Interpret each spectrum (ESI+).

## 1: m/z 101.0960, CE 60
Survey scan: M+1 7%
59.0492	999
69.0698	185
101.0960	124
Composition C6H13O+; not identified further. Class: Organooxygen compounds. Estimated probability 0.99. Elutes at 616 s.
Assigned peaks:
  59.0492 C3H7O+ loss of C3H6
  69.0698 C5H9+ loss of CH4O
  101.0960 C6H13O+ (precursor)

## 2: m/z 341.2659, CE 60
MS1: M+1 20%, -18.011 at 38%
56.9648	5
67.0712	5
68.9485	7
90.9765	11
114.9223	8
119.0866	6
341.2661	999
Unassigned. Elutes at 617 s.

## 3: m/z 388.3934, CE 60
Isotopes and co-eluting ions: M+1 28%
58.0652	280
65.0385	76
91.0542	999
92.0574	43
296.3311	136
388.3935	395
Composition C27H50N+; not identified further. Class: Benzene and substituted derivatives. Estimated probability 1.00. Elutes at 621 s.
Assigned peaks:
  58.0652 C3H8N+
  65.0385 C5H5+
  91.0542 C7H7+
  296.3311 C20H42N+ loss of C7H8
  388.3935 C27H50N+ (precursor)

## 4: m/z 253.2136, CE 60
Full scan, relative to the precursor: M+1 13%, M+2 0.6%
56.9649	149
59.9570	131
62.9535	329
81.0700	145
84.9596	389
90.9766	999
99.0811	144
No confident match or formula. Elutes at 623 s.

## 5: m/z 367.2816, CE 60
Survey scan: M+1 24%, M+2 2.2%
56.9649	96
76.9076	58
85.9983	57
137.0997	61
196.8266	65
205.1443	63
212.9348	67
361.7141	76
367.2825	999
Not annotated. Elutes at 624 s.

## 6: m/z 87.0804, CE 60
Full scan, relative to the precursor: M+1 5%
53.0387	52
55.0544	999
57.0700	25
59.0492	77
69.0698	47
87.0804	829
Composition C5H11O+; not identified further. Estimated probability 1.00. Elutes at 624 s.
Assigned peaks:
  53.0387 C4H5+ loss of CH6O
  55.0544 C4H7+ loss of CH4O
  59.0492 C3H7O+ loss of C2H4
  69.0698 C5H9+ loss of H2O
  87.0804 C5H11O+ (precursor)

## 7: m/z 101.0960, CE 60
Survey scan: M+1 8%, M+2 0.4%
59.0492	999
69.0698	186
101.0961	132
Composition C6H13O+; not identified further. Class: Organooxygen compounds. Estimated probability 0.99. Elutes at 624 s.
Assigned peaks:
  59.0492 C3H7O+ loss of C3H6
  69.0698 C5H9+ loss of CH4O
  101.0961 C6H13O+ (precursor)

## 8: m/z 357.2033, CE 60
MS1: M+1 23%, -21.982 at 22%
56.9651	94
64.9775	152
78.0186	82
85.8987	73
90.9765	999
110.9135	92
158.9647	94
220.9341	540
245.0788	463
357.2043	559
Not annotated. Elutes at 627 s.

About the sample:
MS platform: Thermo Q Exactive Orbitrap
Run type: standard
Method: positive mode
Material: cytokinins mix
Sample: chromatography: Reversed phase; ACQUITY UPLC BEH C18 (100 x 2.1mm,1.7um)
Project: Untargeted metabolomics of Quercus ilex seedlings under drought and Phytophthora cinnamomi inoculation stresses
